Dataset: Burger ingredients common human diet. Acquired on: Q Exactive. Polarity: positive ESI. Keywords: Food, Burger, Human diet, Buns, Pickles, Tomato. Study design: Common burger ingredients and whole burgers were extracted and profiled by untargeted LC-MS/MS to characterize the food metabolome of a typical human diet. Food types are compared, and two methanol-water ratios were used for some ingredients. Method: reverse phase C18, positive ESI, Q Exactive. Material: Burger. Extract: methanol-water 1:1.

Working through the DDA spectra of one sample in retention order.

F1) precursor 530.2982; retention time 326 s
229.1550: 100 = C11H21N2O3+
70.0656: 64 = C4H8N+
127.0868: 34 = C6H11N2O+
155.0818: 31 = C7H11N2O2+
120.0808: 12 = C8H10N+
302.1503: 6 = C16H20N3O3+
376.2226: 4
217.1334: 4
274.1559: 2
245.1297: 2
ID: C27H40N5O6+; most likely C27H39N5O6 as [M+H]+. No structure assigned. Class: Polypeptides. (p = 0.99).
Ranked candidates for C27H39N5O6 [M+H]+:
  CCC(C)C(NC(=O)C1CCCN1C(=O)C(Cc1ccccc1)NC(=O)C1CCCN1C(=O)CN)C(=O)O, p=49%
  CC(C)CC(NC(=O)C1CCCN1C(=O)C(Cc1ccccc1)NC(=O)C1CCCN1C(=O)CN)C(=O)O, p=21%
  other, p=30%

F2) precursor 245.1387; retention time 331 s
125.0962: 100 = C8H13O+
97.1013: 88 = C7H13+
245.1387: 82 = C12H21O5+ (precursor)
189.1122: 73 = C9H17O4+
227.1281: 38 = C12H19O4+
171.1017: 36 = C9H15O3+
197.1284: 27
107.0856: 24 = C8H11+
55.0548: 22 = C4H7+
83.0857: 22 = C6H11+
ID: The ion is C12H21O5+. (p = 1.00)

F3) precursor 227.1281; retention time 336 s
227.1280: 100 = C12H19O4+ (precursor)
125.0962: 37 = C8H13O+
97.1013: 33 = C7H13+
185.0711: 29
189.1123: 20 = C9H17O4+
213.0662: 18
67.0547: 14 = C5H7+
107.0854: 13 = C8H11+
171.1021: 12 = C9H15O3+
55.0548: 9 = C4H7+
ID: The ion is C12H19O4+. (p = 0.98).
Ranked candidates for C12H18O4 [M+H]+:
  C#CCOC(=O)CCCCCCCC(=O)O (in silico), p=7%
  other, p=93%

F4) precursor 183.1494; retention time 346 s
72.0811: 100 = C4H10N+
100.0758: 44 = C5H10NO+
57.0704: 18 = C4H9+
156.1385: 11 = C9H18NO+
113.9638: 6
83.0494: 4 = C5H7O+
ID: The ion is C10H19N2O+. (p = 1.00)

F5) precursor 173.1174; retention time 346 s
71.0859: 100 = C5H11+
99.0806: 65 = C6H11O+
173.1175: 62 = C9H17O3+ (precursor)
57.0341: 41 = C3H5O+
117.0911: 36 = C6H13O2+
150.0143: 18
115.0545: 11
122.0193: 9
143.0494: 9
89.0598: 9 = C4H9O2+
ID: The ion is C9H17O3+. (p = 1.00).
Ranked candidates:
  [(2R)-2,3-dihydroxypropyl] hexanoate, CCCCCC(=O)OCC(O)CO as [M+H-H2O]+, p=28%
  oxiran-2-ylmethyl hexanoate, CCCCCC(=O)OCC1CO1 as [M+H]+, p=7%
  other, p=65%

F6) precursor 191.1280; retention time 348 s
71.0859: 100 = C5H11+
99.0805: 63 = C6H11O+
173.1174: 29 = C9H17O3+
117.0910: 13 = C6H13O2+
57.0341: 8 = C3H5O+
167.9769: 6
139.9825: 3
89.0598: 2
75.0445: 2
ID: C9H19O4+; most likely C9H18O4 as [M+H]+. No structure assigned. (p = 0.99).
Ranked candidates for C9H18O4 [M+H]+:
  [(2R)-2,3-dihydroxypropyl] hexanoate, CCCCCC(=O)OCC(O)CO, p=49%
  other, p=51%

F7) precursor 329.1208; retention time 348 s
329.1209: 100 = C13H22NaO8+ (precursor)
185.0423: 80 = C6H10NaO5+
145.0860: 76 = C7H13O3+
73.0651: 32 = C4H9O+
217.1075: 14 = C10H17O5+
167.0681: 9 = C7H12NaO3+
239.0889: 7 = C10H16NaO5+
265.0379: 7
288.0518: 6
189.9761: 6
ID: C13H22NaO8+; most likely C13H22O8 as [M+Na]+. No structure assigned. (p = 0.91)

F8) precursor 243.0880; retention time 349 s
243.0878: 100 = C12H11N4O2+ (precursor)
172.0870: 12 = C10H10N3+
216.0770: 12 = C11H10N3O2+
200.0818: 3 = C11H10N3O+
198.0658: 2 = C11H8N3O+
218.0925: 1
190.0974: 1
174.1027: 1
ID: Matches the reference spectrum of lumichrome. Formula C12H10N4O2, ion [M+H]+, structure Cc1cc2nc3[nH]c(=O)[nH]c(=O)c3nc2cc1C. No standard was run, so an isomer is possible. Compound class: Organoheterocyclic compounds > Pteridines and derivatives.
